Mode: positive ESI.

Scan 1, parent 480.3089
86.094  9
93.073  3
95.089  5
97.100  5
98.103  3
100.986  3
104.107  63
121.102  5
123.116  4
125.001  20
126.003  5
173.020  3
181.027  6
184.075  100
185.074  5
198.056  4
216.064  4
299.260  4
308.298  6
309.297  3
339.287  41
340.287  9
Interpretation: Ion formula C23H47NO7P+; adduct and structure open. Class: Glycerophospholipids. tR 3.8 min.
Peak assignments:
97.100 = C7H13+
104.107 = C5H14NO+
181.027 = C5H10O5P+
184.075 = C5H15NO4P+
216.064 = C5H15NO6P+
340.287 = C20H38NO3+

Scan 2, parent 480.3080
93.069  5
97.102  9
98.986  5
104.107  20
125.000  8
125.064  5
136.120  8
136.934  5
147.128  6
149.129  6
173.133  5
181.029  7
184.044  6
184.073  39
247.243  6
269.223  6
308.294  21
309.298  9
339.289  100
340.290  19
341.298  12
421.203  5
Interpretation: Ion formula C23H47NO7P+; adduct and structure open. tR 3.7 min.
Peak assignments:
97.102 = C7H13+
104.107 = C5H14NO+
125.000 = C2H6O4P+
173.133 = C13H17+
184.073 = C5H15NO4P+
247.243 = C18H31+
308.294 = C20H38NO+
339.289 = C21H39O3+

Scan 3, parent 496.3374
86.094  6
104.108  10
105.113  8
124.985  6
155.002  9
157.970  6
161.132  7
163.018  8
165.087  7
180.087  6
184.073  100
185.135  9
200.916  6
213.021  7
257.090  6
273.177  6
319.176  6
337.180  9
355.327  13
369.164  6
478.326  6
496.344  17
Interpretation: [M+H]+ of LPC 16:0, C24H50NO7P (rule-based lipid annotation). tR 4.6 min.
Peak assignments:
104.108 = C5H14NO+
161.132 = C12H17+
184.073 = C5H15NO4P+
337.180 = C15H30O6P+
496.344 = C24H51NO7P+ (precursor)

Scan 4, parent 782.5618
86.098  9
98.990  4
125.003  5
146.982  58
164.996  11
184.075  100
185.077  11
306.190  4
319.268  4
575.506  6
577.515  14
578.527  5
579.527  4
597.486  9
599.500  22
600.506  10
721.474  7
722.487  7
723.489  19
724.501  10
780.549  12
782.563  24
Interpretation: Ion formula C42H82NNaO8P+; adduct and structure open. tR 5.2 min.
Peak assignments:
146.982 = C2H5NaO4P+
575.506 = C37H67O4+
577.515 = C35H70NaO4+
599.500 = C37H68NaO4+
782.563 = C42H82NNaO8P+ (precursor)

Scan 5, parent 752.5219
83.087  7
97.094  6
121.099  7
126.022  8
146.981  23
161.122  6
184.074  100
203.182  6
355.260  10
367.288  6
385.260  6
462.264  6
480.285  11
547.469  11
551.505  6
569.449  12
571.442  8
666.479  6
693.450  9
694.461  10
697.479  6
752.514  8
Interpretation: C42H75NO8P+; most likely C42H74NO8P as [M+H]+. No structure assigned. Class: Glycerophospholipids. tR 6.1 min.
Peak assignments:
184.074 = C5H15NO4P+
355.260 = C17H40O5P+
462.264 = C22H41NO7P+
547.469 = C35H63O4+
551.505 = C35H67O4+
693.450 = C39H66O8P+ (loss of C3H9N)
697.479 = C39H70O8P+ (loss of C3H5N)
752.514 = C42H75NO8P+ (precursor)

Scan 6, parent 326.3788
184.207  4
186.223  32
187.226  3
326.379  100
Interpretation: Didecyl-dimethylammonium, CCCCCCCCCC[N+](C)(C)CCCCCCCCCC or a close isomer (C22H48N, [M]+). Class: Organonitrogen compounds. tR 4.5 min.
Peak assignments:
184.207 = C12H26N+
186.223 = C12H28N+
326.379 = C22H48N+ (precursor)
Candidates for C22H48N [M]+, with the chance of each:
Didecyl-dimethylammonium, CCCCCCCCCC[N+](C)(C)CCCCCCCCCC (48%)
not listed (52%)

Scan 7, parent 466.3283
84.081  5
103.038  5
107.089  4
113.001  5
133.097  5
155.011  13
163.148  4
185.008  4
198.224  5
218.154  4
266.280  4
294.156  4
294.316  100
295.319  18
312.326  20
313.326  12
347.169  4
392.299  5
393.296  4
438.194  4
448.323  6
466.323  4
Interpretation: C23H49NO6P+; most likely C23H48NO6P as [M+H]+. No structure assigned. Class: Glycerophospholipids. tR 4.5 min.
Peak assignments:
84.081 = C5H10N+
113.001 = CH6O4P+
155.011 = C3H8O5P+
163.148 = C12H19+
294.316 = C20H40N+
312.326 = C20H42NO+
Candidates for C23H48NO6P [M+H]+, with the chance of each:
CCCCCCCCC=CCCCCCCCCNCCOP(=O)(O)OCC(O)CO (in silico) (9%)
not listed (91%)

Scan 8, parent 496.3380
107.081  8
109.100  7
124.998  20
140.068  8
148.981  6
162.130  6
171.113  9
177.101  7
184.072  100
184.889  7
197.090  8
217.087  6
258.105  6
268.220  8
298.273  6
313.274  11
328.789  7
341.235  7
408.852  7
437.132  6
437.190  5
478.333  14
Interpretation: Ion formula C24H51NO7P+; adduct and structure open. tR 4.8 min.
Peak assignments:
184.072 = C5H15NO4P+
217.087 = C13H13O3+
298.273 = C18H36NO2+
313.274 = C19H37O3+

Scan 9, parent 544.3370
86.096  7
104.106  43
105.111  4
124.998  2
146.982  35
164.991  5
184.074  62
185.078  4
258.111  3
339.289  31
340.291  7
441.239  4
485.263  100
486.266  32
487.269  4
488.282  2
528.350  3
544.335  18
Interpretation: Ion formula C26H52NNaO7P+; adduct and structure open. Class: Glycerophospholipids. tR 3.8 min.
Peak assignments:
86.096 = C5H12N+
104.106 = C5H14NO+
146.982 = C2H5NaO4P+
441.239 = C21H39NaO6P+
485.263 = C23H43NaO7P+ (loss of C3H9N)
544.335 = C26H52NNaO7P+ (precursor)

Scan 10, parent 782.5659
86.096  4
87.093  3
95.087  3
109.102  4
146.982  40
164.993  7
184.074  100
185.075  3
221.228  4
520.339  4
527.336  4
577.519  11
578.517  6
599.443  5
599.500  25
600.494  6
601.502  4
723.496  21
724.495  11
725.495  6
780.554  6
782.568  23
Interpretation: Ion formula C42H82NNaO8P+; adduct and structure open. Class: Glycerophospholipids. tR 5.7 min.
Peak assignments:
109.102 = C8H13+
146.982 = C2H5NaO4P+
164.993 = C2H7NaO5P+
599.500 = C37H68NaO4+
600.494 = C36H67NNaO4+
723.496 = C39H73NaO8P+ (loss of C3H9N)
782.568 = C42H82NNaO8P+ (precursor)

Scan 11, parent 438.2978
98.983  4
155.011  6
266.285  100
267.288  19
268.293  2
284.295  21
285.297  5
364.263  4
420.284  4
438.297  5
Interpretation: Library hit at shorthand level: LPE O-16:1 | C21H44NO6P | [M+H]+. tR 3.7 min.
Peak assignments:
98.983 = H4O4P+
155.011 = C3H8O5P+
266.285 = C18H36N+
284.295 = C18H38NO+
364.263 = C18H39NO4P+ (loss of C3H6O2)
438.297 = C21H45NO6P+ (precursor)

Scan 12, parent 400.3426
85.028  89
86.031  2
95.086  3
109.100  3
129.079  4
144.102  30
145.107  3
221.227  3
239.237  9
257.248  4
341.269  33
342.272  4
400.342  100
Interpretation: Ion formula C23H46NO4+; adduct and structure open. Class: Fatty Acyls. tR 4.0 min.
Peak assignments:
85.028 = C4H5O2+
144.102 = C7H14NO2+
239.237 = C16H31O+
257.248 = C16H33O2+
341.269 = C20H37O4+ (loss of C3H9N)
400.342 = C23H46NO4+ (precursor)

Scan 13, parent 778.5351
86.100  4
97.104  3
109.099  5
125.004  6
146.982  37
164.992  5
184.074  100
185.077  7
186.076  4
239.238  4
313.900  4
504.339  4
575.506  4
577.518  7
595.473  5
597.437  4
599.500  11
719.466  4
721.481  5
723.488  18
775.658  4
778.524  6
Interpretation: [M+H]+ of PC 36:6, C44H76NO8P. tR 6.1 min.
Peak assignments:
184.074 = C5H15NO4P+
577.518 = C37H69O4+
599.500 = C39H67O4+
721.481 = C41H70O8P+ (loss of C3H7N)
723.488 = C40H70NO8P+•

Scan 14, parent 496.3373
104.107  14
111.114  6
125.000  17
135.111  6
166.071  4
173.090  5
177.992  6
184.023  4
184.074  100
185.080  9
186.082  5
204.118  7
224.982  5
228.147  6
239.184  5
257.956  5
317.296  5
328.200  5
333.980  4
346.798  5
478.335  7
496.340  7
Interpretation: [M+H]+ of LPC 16:0, C24H50NO7P (rule-based lipid annotation). tR 4.4 min.
Peak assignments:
104.107 = C5H14NO+
125.000 = C2H6O4P+
184.074 = C5H15NO4P+
496.340 = C24H51NO7P+ (precursor)

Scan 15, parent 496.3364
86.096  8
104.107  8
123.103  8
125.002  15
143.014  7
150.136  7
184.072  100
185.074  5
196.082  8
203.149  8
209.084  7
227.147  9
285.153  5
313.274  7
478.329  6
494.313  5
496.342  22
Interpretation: lysophosphatidylcholine; LPC 16:0; C24H50NO7P; [M+H]+. tR 5.1 min.
Peak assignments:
86.096 = C5H12N+
104.107 = C5H14NO+
313.274 = C19H37O3+
478.329 = C24H49NO6P+ (loss of H2O)
496.342 = C24H51NO7P+ (precursor)

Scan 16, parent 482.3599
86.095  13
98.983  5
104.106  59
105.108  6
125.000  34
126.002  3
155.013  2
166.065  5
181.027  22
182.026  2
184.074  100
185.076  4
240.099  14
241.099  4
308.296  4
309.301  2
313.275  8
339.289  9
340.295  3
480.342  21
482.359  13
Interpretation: Level 3: C24H52NO6P | [M+H]+ | LPC O-16:0 or isomer. (ether lysophosphatidylcholine). tR 3.8 min.
Peak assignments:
104.106 = C5H14NO+
125.000 = C2H6O4P+
184.074 = C5H15NO4P+
482.359 = C24H53NO6P+ (precursor)

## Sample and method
Source: Mus musculus
Instrument: impact
Sample: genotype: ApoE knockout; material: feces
Title: ApoE-Knockout Mice Hypoxia Antibiotics
Repository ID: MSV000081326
